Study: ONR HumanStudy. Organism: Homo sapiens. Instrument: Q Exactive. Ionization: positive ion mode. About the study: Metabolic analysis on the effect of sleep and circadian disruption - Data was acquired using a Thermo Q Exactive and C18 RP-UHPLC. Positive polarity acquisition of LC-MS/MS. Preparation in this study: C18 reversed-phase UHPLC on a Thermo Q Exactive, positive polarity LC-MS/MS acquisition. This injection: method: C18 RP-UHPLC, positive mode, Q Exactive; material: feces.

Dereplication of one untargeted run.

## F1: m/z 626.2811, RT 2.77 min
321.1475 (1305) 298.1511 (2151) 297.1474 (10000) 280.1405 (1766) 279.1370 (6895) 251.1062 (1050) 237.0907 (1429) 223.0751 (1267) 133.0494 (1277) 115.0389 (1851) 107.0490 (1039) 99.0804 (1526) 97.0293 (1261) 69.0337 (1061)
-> C30H44NO13+; most likely C30H40O13 as [M+NH4]+. No structure assigned. Likely class: Lignan glycosides. Estimated probability 0.99.
Fragment ions: m/z 321.1475 C21H21O3+; m/z 297.1474 C19H21O3+; m/z 279.1370 C19H19O2+; m/z 251.1062 C17H15O2+; m/z 237.0907 C16H13O2+; m/z 223.0751 C15H11O2+; m/z 133.0494 C5H9O4+; m/z 115.0389 C5H7O3+; m/z 107.0490 C7H7O+; m/z 99.0804 C6H11O+; m/z 97.0293 C5H5O2+; m/z 69.0337 C4H5O+

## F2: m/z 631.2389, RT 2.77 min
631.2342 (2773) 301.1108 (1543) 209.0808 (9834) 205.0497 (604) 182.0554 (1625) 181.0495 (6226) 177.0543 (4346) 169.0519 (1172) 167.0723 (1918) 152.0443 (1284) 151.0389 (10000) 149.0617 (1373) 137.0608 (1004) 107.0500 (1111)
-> C30H40NaO13+; most likely C30H40O13 as [M+Na]+. No structure assigned. Another ion of the same compound would help confirm this. Estimated probability 0.92.
Fragment ions: m/z 631.2342 C30H40NaO13+ (precursor); m/z 301.1108 C10H21O10+; m/z 209.0808 C11H13O4+; m/z 205.0497 C11H9O4+; m/z 181.0495 C9H9O4+; m/z 177.0543 C10H9O3+; m/z 151.0389 C8H7O3+; m/z 137.0608 C8H9O2+; m/z 107.0500 C7H7O+

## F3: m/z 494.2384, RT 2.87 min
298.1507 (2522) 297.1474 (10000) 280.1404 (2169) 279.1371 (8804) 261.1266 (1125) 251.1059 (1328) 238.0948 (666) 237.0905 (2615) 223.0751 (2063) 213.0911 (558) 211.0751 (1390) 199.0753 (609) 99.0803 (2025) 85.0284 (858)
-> C25H36NO9+; most likely C25H32O9 as [M+NH4]+. No structure assigned. Estimated probability 1.00.
Fragment ions: m/z 297.1474 C19H21O3+ loss of C6H15NO6; m/z 261.1266 C19H17O+; m/z 251.1059 C17H15O2+; m/z 237.0905 C16H13O2+; m/z 223.0751 C15H11O2+; m/z 213.0911 C14H13O2+; m/z 211.0751 C14H11O2+; m/z 199.0753 C13H11O2+; m/z 99.0803 C6H11O+; m/z 85.0284 C4H5O2+

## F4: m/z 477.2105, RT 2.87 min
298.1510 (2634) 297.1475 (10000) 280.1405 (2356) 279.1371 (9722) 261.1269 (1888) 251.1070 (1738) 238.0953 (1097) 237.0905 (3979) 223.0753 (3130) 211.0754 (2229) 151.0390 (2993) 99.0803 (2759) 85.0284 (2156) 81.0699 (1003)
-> C25H33O9+; most likely C25H32O9 as [M+H]+. No structure assigned. Estimated probability 0.97.
Fragment ions: m/z 297.1475 C19H21O3+ loss of C6H12O6; m/z 279.1371 C19H19O2+ loss of C6H14O7; m/z 261.1269 C19H17O+; m/z 251.1070 C17H15O2+; m/z 237.0905 C16H13O2+; m/z 223.0753 C15H11O2+; m/z 211.0754 C14H11O2+; m/z 151.0390 C8H7O3+; m/z 99.0803 C6H11O+; m/z 85.0284 C4H5O2+; m/z 81.0699 C6H9+

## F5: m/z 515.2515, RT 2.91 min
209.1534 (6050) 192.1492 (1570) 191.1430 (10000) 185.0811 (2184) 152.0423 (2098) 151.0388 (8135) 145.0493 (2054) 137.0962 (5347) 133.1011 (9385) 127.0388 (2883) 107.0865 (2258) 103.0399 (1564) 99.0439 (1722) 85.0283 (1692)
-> C25H39O11+; most likely C25H38O11 as [M+H]+. No structure assigned. Likely class: Saccharolipids. Estimated probability 0.97.
Chance of each structure for C25H38O11 [M+H]+: 8% CC1=CC(=O)CC(C)(C)C1C=CC(C)OC1OC(CO)C(O)C(OC(=O)CC(C)(O)CC(=O)O)C1O (in silico); 7% CC1=CC(=O)CC(C)(C)C1C=CC(C)OC1OC(COC(=O)CC(C)(O)CC(=O)O)C(O)C(O)C1O (in silico); 85% other
Fragment ions: m/z 209.1534 C13H21O2+; m/z 191.1430 C13H19O+; m/z 185.0811 C9H13O4+; m/z 151.0388 C8H7O3+; m/z 145.0493 C6H9O4+; m/z 137.0962 C9H13O+; m/z 133.1011 C10H13+; m/z 127.0388 C6H7O3+; m/z 107.0865 C8H11+; m/z 103.0399 C4H7O3+; m/z 99.0439 C5H7O2+; m/z 85.0283 C4H5O2+

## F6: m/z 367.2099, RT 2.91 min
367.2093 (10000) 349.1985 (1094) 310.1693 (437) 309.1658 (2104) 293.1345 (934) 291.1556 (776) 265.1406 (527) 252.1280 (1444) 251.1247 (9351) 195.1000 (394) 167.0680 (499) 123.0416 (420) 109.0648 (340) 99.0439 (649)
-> C18H32NaO6+; most likely C18H32O6 as [M+Na]+. No structure assigned. Another ion of the same compound would help confirm this. Estimated probability 0.90.
Fragment ions: m/z 367.2093 C18H32NaO6+ (precursor); m/z 349.1985 C18H30NaO5+ loss of H2O; m/z 309.1658 C15H26NaO5+ loss of C3H6O; m/z 293.1345 C14H22NaO5+ loss of C4H10O; m/z 291.1556 C15H24NaO4+ loss of C3H8O2; m/z 251.1247 C12H20NaO4+ loss of C6H12O2; m/z 167.0680 C7H12NaO3+; m/z 123.0416 C5H8NaO2+; m/z 99.0439 C5H7O2+

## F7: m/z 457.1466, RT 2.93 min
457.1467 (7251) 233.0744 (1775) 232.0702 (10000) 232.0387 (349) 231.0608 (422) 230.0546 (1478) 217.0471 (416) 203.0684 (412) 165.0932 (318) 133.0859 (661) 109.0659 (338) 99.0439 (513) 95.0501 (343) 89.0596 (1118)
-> C22H26NaO9+; most likely C22H26O9 as [M+Na]+. No structure assigned. Estimated probability 0.95.
Chance of each structure for C22H26O9 [M+Na]+: 13% COc1cc(C(=O)C(CO)Oc2c(OC)cc(C=CCO)cc2OC)cc(OC)c1O (in silico); 5% COc1cc(C(O)C(CO)Oc2c(OC)cc(C=CCO)cc2OC)cc2c1OCO2 (in silico); 82% other
Fragment ions: m/z 457.1467 C22H26NaO9+ (precursor); m/z 133.0859 C6H13O3+; m/z 99.0439 C5H7O2+; m/z 89.0596 C4H9O2+

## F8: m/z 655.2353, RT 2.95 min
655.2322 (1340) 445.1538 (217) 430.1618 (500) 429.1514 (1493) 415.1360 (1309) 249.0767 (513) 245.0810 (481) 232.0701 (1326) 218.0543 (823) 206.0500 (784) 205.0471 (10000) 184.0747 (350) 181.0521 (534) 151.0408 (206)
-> C32H40NaO13+; most likely C32H40O13 as [M+Na]+. No structure assigned. Estimated probability 0.97.
Chance of each structure for C32H40O13 [M+Na]+: 8% COc1cc(C(O)C(CO)Oc2c(OC)cc(C(O)C(CO)Oc3c(OC)cc(C=CCO)cc3OC)cc2OC)ccc1O (in silico); 3% COc1cc(C(O)C(CO)Oc2c(OC)cc(C=CCO)cc2OC)ccc1OC(CO)C(O)c1cc(OC)c(O)c(OC)c1 (in silico); 89% other
Fragment ions: m/z 655.2322 C32H40NaO13+ (precursor); m/z 249.0767 C13H13O5+; m/z 245.0810 C14H13O4+; m/z 205.0471 C9H10NaO4+

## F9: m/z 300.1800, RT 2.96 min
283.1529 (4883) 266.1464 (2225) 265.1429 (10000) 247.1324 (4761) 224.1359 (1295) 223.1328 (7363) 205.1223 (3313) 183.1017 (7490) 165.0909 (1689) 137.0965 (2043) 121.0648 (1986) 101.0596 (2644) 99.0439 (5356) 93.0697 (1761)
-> C15H26NO5+; most likely C15H22O5 as [M+NH4]+. No structure assigned. Estimated probability 0.97.
Fragment ions: m/z 283.1529 C15H23O5+ loss of NH3; m/z 265.1429 C15H21O4+ loss of H2O + NH3; m/z 247.1324 C15H19O3+ loss of 2 H2O + NH3; m/z 223.1328 C13H19O3+ loss of C2H7NO2; m/z 205.1223 C13H17O2+ loss of C2H9NO3; m/z 183.1017 C10H15O3+ loss of C5H11NO2; m/z 165.0909 C10H13O2+ loss of C5H13NO3; m/z 137.0965 C9H13O+ loss of C6H13NO4; m/z 121.0648 C8H9O+ loss of C7H17NO4; m/z 101.0596 C5H9O2+ loss of C10H17NO3; m/z 99.0439 C5H7O2+; m/z 93.0697 C7H9+

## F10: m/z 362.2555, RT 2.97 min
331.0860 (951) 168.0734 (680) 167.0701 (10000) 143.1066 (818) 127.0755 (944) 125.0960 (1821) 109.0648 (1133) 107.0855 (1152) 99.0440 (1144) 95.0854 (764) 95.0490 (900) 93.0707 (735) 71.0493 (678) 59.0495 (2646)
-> C18H36NO6+; most likely C18H32O6 as [M+NH4]+. No structure assigned. Estimated probability 0.94.
Chance of each structure for C18H32O6 [M+NH4]+: 6% delta14-10-PhytoF, CCC(O)C=CC1OC(C(O)CCCCCCCC(=O)O)CC1O; 5% delta14-9-PhytoF, CCC(O)C=CC(O)C1CC(O)C(CCCCCCCC(=O)O)O1; 4% FA 18:2+4O, CCC(O)C1CC(O)C(C=CC(O)CCCCCCCC(=O)O)O1; 85% other
Fragment ions: m/z 167.0701 C9H11O3+ loss of C9H25NO3; m/z 143.1066 C8H15O2+; m/z 127.0755 C7H11O2+; m/z 109.0648 C7H9O+; m/z 107.0855 C8H11+; m/z 99.0440 C5H7O2+; m/z 95.0854 C7H11+; m/z 95.0490 C6H7O+; m/z 93.0707 C7H9+; m/z 71.0493 C4H7O+; m/z 59.0495 C3H7O+

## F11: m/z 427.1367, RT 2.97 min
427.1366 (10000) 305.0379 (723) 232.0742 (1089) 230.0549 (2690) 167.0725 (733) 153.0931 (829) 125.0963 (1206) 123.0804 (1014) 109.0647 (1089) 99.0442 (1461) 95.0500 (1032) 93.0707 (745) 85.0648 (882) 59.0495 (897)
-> C21H24NaO8+; most likely C21H24O8 as [M+Na]+. No structure assigned. Estimated probability 0.96.
Chance of each structure for C21H24O8 [M+Na]+: 7% COC(=O)C=Cc1ccc(OC(CO)C(O)c2ccc(O)c(OC)c2)c(OC)c1; 5% armaosigenin, COc1cc(C(O)C(CO)Oc2c(OC)cc(C=CC=O)cc2OC)ccc1O; 88% other
Fragment ions: m/z 427.1366 C21H24NaO8+ (precursor); m/z 109.0647 C7H9O+; m/z 99.0442 C5H7O2+; m/z 95.0500 C6H7O+; m/z 93.0707 C7H9+; m/z 85.0648 C5H9O+; m/z 59.0495 C3H7O+

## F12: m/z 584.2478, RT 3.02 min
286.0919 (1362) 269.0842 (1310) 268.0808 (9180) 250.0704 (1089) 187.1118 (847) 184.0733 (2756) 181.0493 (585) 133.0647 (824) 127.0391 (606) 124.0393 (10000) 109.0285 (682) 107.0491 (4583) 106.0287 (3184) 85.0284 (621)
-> The ion is C31H38NO10+. Estimated probability 0.98.
Fragment ions: m/z 286.0919 C12H16NO7+; m/z 268.0808 C12H14NO6+; m/z 250.0704 C12H12NO5+; m/z 187.1118 C13H15O+; m/z 181.0493 C9H9O4+; m/z 133.0647 C9H9O+; m/z 127.0391 C6H7O3+; m/z 124.0393 C6H6NO2+; m/z 109.0285 C6H5O2+; m/z 107.0491 C7H7O+; m/z 106.0287 C6H4NO+; m/z 85.0284 C4H5O2+

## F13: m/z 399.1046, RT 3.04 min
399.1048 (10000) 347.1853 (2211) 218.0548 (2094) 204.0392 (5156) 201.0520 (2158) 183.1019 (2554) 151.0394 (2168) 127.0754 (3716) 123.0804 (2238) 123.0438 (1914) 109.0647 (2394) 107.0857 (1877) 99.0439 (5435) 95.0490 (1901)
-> C19H20NaO8+; most likely C19H20O8 as [M+Na]+. No structure assigned. Estimated probability 0.96.
Fragment ions: m/z 399.1048 C19H20NaO8+ (precursor); m/z 201.0520 C10H10NaO3+ loss of C9H10O5; m/z 183.1019 C10H15O3+; m/z 151.0394 C8H7O3+; m/z 127.0754 C7H11O2+; m/z 123.0438 C7H7O2+; m/z 109.0647 C7H9O+; m/z 107.0857 C8H11+; m/z 99.0439 C5H7O2+; m/z 95.0490 C6H7O+

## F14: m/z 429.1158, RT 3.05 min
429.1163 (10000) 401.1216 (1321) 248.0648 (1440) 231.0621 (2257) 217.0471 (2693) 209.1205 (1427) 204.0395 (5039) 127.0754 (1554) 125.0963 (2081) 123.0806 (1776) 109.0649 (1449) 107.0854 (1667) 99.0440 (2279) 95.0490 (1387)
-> C20H22NaO9+; most likely C20H22O9 as [M+Na]+. No structure assigned. Estimated probability 0.95.
Chance of each structure for C20H22O9 [M+Na]+: 13% COc1cc(C(=O)C(CO)Oc2c(OC)cc(C=O)cc2OC)cc(OC)c1O (in silico); 87% other
Fragment ions: m/z 429.1163 C20H22NaO9+ (precursor); m/z 401.1216 C19H22NaO8+ loss of CO; m/z 231.0621 C11H12NaO4+ loss of C9H10O5; m/z 127.0754 C7H11O2+; m/z 109.0649 C7H9O+; m/z 107.0854 C8H11+; m/z 99.0440 C5H7O2+; m/z 95.0490 C6H7O+

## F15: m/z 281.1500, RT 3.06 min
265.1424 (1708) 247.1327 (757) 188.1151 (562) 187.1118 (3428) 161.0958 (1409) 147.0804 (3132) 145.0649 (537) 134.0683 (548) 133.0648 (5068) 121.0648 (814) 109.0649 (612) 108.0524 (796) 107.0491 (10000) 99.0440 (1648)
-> The ion is C19H21O2+. Estimated probability 0.98.
Fragment ions: m/z 187.1118 C13H15O+ loss of C6H6O; m/z 161.0958 C11H13O+ loss of C8H8O; m/z 147.0804 C10H11O+ loss of C9H10O; m/z 145.0649 C10H9O+ loss of C9H12O; m/z 133.0648 C9H9O+ loss of C10H12O; m/z 121.0648 C8H9O+ loss of C11H12O; m/z 109.0649 C7H9O+ loss of C12H12O; m/z 107.0491 C7H7O+ loss of C12H14O; m/z 99.0440 C5H7O2+ loss of C14H14

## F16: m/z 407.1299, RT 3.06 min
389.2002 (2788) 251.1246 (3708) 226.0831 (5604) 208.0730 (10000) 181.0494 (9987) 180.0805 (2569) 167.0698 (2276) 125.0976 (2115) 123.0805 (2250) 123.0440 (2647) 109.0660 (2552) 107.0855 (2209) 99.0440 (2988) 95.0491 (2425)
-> C20H23O9+; most likely C20H22O9 as [M+H]+. No structure assigned. Estimated probability 0.92.
Chance of each structure for C20H22O9 [M+H]+: 13% COc1cc(C(=O)C(CO)Oc2c(OC)cc(C=O)cc2OC)cc(OC)c1O (in silico); 87% other
Fragment ions: m/z 181.0494 C9H9O4+; m/z 167.0698 C9H11O3+; m/z 123.0440 C7H7O2+; m/z 109.0660 C7H9O+; m/z 107.0855 C8H11+; m/z 99.0440 C5H7O2+; m/z 95.0491 C6H7O+

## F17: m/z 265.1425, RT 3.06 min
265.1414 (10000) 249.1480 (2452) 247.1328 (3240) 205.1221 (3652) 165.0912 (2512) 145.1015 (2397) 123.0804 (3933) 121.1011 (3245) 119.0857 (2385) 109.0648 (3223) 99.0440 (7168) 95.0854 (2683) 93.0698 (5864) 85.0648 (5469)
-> The ion is C15H21O4+. Estimated probability 1.00.
Fragment ions: m/z 265.1414 C15H21O4+ (precursor); m/z 247.1328 C15H19O3+ loss of H2O; m/z 205.1221 C13H17O2+ loss of C2H4O2; m/z 165.0912 C10H13O2+ loss of C5H8O2; m/z 145.1015 C11H13+ loss of C4H8O4; m/z 121.1011 C9H13+ loss of C6H8O4; m/z 119.0857 C9H11+ loss of C6H10O4; m/z 109.0648 C7H9O+ loss of C8H12O3; m/z 99.0440 C5H7O2+ loss of C10H14O2; m/z 95.0854 C7H11+ loss of C8H10O4; m/z 93.0698 C7H9+ loss of C8H12O4; m/z 85.0648 C5H9O+ loss of C10H12O3

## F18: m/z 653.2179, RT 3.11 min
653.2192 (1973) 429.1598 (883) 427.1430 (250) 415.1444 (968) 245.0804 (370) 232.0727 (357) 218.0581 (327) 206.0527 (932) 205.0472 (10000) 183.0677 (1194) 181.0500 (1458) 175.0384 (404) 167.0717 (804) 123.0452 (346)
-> C32H38NaO13+; most likely C32H38O13 as [M+Na]+. No structure assigned. Likely class: Furanoid lignans. Estimated probability 0.95.
Fragment ions: m/z 653.2192 C32H38NaO13+ (precursor); m/z 205.0472 C9H10NaO4+; m/z 181.0500 C9H9O4+; m/z 175.0384 C10H7O3+; m/z 167.0717 C9H11O3+

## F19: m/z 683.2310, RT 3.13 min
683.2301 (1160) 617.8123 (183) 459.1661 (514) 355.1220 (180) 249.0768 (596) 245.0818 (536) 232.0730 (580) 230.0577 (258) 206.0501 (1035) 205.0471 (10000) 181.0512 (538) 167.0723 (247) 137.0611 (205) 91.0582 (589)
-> C33H40NaO14+; most likely C33H40O14 as [M+Na]+. No structure assigned. Likely class: Furanoid lignans. Another ion of the same compound would help confirm this. Estimated probability 0.92.
Fragment ions: m/z 683.2301 C33H40NaO14+ (precursor); m/z 249.0768 C13H13O5+; m/z 245.0818 C14H13O4+; m/z 205.0471 C9H10NaO4+; m/z 181.0512 C9H9O4+

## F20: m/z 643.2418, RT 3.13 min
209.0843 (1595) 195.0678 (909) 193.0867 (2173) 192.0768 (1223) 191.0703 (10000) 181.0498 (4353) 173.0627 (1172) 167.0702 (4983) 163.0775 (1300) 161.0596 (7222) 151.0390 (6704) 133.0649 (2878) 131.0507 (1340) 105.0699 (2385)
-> C33H39O13+; most likely C33H38O13 as [M+H]+. No structure assigned. Estimated probability 0.81.
Fragment ions: m/z 193.0867 C11H13O3+; m/z 191.0703 C11H11O3+; m/z 181.0498 C9H9O4+; m/z 167.0702 C9H11O3+; m/z 161.0596 C10H9O2+; m/z 151.0390 C8H7O3+; m/z 133.0649 C9H9O+; m/z 131.0507 C9H7O+; m/z 105.0699 C8H9+

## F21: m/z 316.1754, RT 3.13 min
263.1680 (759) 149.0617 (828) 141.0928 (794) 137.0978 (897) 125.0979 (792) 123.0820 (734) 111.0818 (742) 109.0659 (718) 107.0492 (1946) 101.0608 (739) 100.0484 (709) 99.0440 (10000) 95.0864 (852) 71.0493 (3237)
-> C15H26NO6+; most likely C15H22O6 as [M+NH4]+. No structure assigned. Estimated probability 0.96.
Fragment ions: m/z 111.0818 C7H11O+; m/z 109.0659 C7H9O+; m/z 107.0492 C7H7O+; m/z 101.0608 C5H9O2+; m/z 99.0440 C5H7O2+; m/z 95.0864 C7H11+; m/z 71.0493 C4H7O+

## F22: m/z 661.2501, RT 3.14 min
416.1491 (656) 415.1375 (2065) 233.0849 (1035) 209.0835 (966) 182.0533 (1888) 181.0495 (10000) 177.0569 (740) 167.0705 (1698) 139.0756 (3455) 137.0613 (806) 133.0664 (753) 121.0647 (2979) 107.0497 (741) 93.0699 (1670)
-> C33H41O14+; most likely C33H40O14 as [M+H]+. No structure assigned. Likely class: Furanoid lignans. Estimated probability 0.94.
Fragment ions: m/z 415.1375 C22H23O8+; m/z 181.0495 C9H9O4+; m/z 167.0705 C9H11O3+; m/z 139.0756 C8H11O2+; m/z 137.0613 C8H9O2+; m/z 133.0664 C9H9O+; m/z 121.0647 C8H9O+; m/z 107.0497 C7H7O+; m/z 93.0699 C7H9+

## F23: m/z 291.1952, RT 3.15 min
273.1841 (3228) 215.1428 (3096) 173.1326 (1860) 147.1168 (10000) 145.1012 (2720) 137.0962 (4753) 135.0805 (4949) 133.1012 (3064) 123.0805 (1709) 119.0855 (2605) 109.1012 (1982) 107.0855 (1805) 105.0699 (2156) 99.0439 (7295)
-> C18H27O3+; most likely C18H26O3 as [M+H]+. No structure assigned. Estimated probability 0.81.
Fragment ions: m/z 273.1841 C18H25O2+ loss of H2O; m/z 215.1428 C15H19O+ loss of C3H8O2; m/z 173.1326 C13H17+ loss of C5H10O3; m/z 147.1168 C11H15+ loss of C7H12O3; m/z 145.1012 C11H13+ loss of C7H14O3; m/z 137.0962 C9H13O+ loss of C9H14O2; m/z 135.0805 C9H11O+ loss of C9H16O2; m/z 133.1012 C10H13+ loss of C8H14O3; m/z 119.0855 C9H11+ loss of C9H16O3; m/z 109.1012 C8H13+ loss of C10H14O3; m/z 107.0855 C8H11+ loss of C10H16O3; m/z 105.0699 C8H9+ loss of C10H18O3; m/z 99.0439 C5H7O2+ loss of C13H20O

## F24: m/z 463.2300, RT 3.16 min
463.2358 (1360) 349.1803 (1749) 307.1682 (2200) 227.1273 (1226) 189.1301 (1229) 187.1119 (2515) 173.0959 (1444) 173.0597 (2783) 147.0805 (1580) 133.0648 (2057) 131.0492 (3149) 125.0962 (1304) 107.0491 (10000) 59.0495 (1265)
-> Level 3: C25H34O8 | [M+H]+ | 2-[1,7-bis(4-hydroxyphenyl)heptan-3-yloxy]-6-(hydroxymethyl)oxane-3,4,5-triol or isomer | OCC1OC(OC(CCCCc2ccc(O)cc2)CCc2ccc(O)cc2)C(O)C(O)C1O. Compound class: Phenylpropanoids and polyketides > Diarylheptanoids.
Fragment ions: m/z 463.2358 C25H35O8+ (precursor); m/z 349.1803 C23H25O3+ loss of C2H10O5; m/z 187.1119 C13H15O+; m/z 173.0959 C12H13O+; m/z 173.0597 C11H9O2+; m/z 147.0805 C10H11O+; m/z 133.0648 C9H9O+; m/z 131.0492 C9H7O+; m/z 107.0491 C7H7O+

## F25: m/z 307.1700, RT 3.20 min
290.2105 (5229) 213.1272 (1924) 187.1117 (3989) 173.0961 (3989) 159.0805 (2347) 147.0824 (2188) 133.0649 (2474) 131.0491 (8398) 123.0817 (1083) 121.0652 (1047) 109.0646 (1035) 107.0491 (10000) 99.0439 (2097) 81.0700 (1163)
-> The ion is C21H23O2+. Estimated probability 0.98.
Fragment ions: m/z 213.1272 C15H17O+ loss of C6H6O; m/z 187.1117 C13H15O+ loss of C8H8O; m/z 173.0961 C12H13O+ loss of C9H10O; m/z 159.0805 C11H11O+ loss of C10H12O; m/z 133.0649 C9H9O+ loss of C12H14O; m/z 131.0491 C9H7O+ loss of C12H16O; m/z 121.0652 C8H9O+ loss of C13H14O; m/z 109.0646 C7H9O+ loss of C14H14O; m/z 107.0491 C7H7O+; m/z 99.0439 C5H7O2+; m/z 81.0700 C6H9+

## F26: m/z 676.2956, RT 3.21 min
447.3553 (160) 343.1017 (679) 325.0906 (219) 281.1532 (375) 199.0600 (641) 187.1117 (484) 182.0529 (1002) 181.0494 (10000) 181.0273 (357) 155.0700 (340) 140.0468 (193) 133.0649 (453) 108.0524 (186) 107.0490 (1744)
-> C34H46NO13+; most likely C34H42O13 as [M+NH4]+. No structure assigned. Estimated probability 0.99.
Chance of each structure for C34H42O13 [M+NH4]+: 17% COc1cc(C(=O)OCC2OC(OC(CCc3ccc(O)cc3)CC(O)CCc3ccc(O)cc3)C(O)C(O)C2O)cc(OC)c1O (in silico); 83% other
Fragment ions: m/z 343.1017 C15H19O9+; m/z 199.0600 C9H11O5+; m/z 187.1117 C13H15O+; m/z 181.0494 C9H9O4+; m/z 133.0649 C9H9O+; m/z 107.0490 C7H7O+

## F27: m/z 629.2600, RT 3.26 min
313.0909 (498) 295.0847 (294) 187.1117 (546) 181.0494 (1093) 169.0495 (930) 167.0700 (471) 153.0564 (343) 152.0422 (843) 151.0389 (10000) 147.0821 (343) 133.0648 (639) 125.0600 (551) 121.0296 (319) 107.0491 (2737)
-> The ion is C33H41O12+. Estimated probability 0.96.
Fragment ions: m/z 313.0909 C14H17O8+; m/z 187.1117 C13H15O+; m/z 181.0494 C9H9O4+; m/z 169.0495 C8H9O4+; m/z 167.0700 C9H11O3+; m/z 151.0389 C8H7O3+; m/z 133.0648 C9H9O+; m/z 125.0600 C7H9O2+; m/z 107.0491 C7H7O+

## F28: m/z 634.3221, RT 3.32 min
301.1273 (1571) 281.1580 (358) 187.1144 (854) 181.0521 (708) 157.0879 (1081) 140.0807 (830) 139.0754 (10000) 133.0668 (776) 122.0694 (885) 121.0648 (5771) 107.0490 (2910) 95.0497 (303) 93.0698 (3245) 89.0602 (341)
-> C33H48NO11+; most likely C33H44O11 as [M+NH4]+. No structure assigned. Estimated probability 0.98.
Fragment ions: m/z 301.1273 C14H21O7+; m/z 139.0754 C8H11O2+; m/z 121.0648 C8H9O+; m/z 107.0490 C7H7O+; m/z 93.0698 C7H9+

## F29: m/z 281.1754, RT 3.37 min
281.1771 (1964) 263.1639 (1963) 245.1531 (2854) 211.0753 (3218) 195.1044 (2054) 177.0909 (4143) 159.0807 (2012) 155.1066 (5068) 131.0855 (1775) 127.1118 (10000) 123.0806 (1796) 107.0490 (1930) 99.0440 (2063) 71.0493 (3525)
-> The ion is C16H25O4+. Estimated probability 0.99.
Fragment ions: m/z 281.1771 C16H25O4+ (precursor); m/z 263.1639 C16H23O3+ loss of H2O; m/z 245.1531 C16H21O2+ loss of 2 H2O; m/z 177.0909 C11H13O2+ loss of C5H12O2; m/z 155.1066 C9H15O2+ loss of C7H10O2; m/z 131.0855 C10H11+ loss of C6H14O4; m/z 127.1118 C8H15O+ loss of C8H10O3; m/z 107.0490 C7H7O+ loss of C9H18O3; m/z 99.0440 C5H7O2+ loss of C11H18O2; m/z 71.0493 C4H7O+

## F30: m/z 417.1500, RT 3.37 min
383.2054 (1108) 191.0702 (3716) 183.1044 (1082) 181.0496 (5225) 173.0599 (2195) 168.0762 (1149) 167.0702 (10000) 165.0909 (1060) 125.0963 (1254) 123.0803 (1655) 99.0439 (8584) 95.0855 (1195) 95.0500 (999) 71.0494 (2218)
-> The ion is C22H25O8+. Estimated probability 0.96.
Fragment ions: m/z 191.0702 C11H11O3+; m/z 181.0496 C9H9O4+; m/z 173.0599 C11H9O2+; m/z 167.0702 C9H11O3+; m/z 165.0909 C10H13O2+; m/z 99.0439 C5H7O2+; m/z 95.0855 C7H11+; m/z 95.0500 C6H7O+; m/z 71.0494 C4H7O+

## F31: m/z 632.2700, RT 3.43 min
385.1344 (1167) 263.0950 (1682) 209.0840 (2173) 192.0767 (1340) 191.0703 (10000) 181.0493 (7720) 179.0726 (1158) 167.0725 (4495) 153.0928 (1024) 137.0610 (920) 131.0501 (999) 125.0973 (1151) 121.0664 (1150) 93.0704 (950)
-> The ion is C32H42NO12+. Likely class: Furanoid lignans. Estimated probability 1.00.
Fragment ions: m/z 385.1344 C14H25O12+; m/z 191.0703 C11H11O3+; m/z 181.0493 C9H9O4+; m/z 137.0610 C8H9O2+; m/z 131.0501 C9H7O+; m/z 121.0664 C8H9O+; m/z 93.0704 C7H9+

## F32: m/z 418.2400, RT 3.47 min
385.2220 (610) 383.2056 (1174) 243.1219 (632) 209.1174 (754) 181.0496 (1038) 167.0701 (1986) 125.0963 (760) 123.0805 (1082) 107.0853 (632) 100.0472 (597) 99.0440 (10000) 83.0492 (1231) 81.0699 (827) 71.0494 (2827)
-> C20H36NO8+; most likely C20H32O8 as [M+NH4]+. No structure assigned. Estimated probability 0.91.
Fragment ions: m/z 383.2056 C20H31O7+ loss of H2O + NH3; m/z 243.1219 C12H19O5+ loss of C8H17NO3; m/z 209.1174 C12H17O3+; m/z 181.0496 C9H9O4+; m/z 167.0701 C9H11O3+; m/z 107.0853 C8H11+; m/z 99.0440 C5H7O2+; m/z 83.0492 C5H7O+; m/z 81.0699 C6H9+; m/z 71.0494 C4H7O+

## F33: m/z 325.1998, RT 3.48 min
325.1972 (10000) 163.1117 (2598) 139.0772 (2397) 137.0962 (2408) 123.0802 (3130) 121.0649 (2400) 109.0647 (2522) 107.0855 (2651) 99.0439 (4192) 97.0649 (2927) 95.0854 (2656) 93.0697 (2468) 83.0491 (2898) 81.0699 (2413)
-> The ion is C18H29O5+. Estimated probability 0.92.
Fragment ions: m/z 325.1972 C18H29O5+ (precursor); m/z 163.1117 C11H15O+ loss of C7H14O4; m/z 137.0962 C9H13O+ loss of C9H16O4; m/z 121.0649 C8H9O+; m/z 109.0647 C7H9O+; m/z 107.0855 C8H11+; m/z 99.0439 C5H7O2+; m/z 97.0649 C6H9O+; m/z 95.0854 C7H11+; m/z 93.0697 C7H9+; m/z 83.0491 C5H7O+; m/z 81.0699 C6H9+
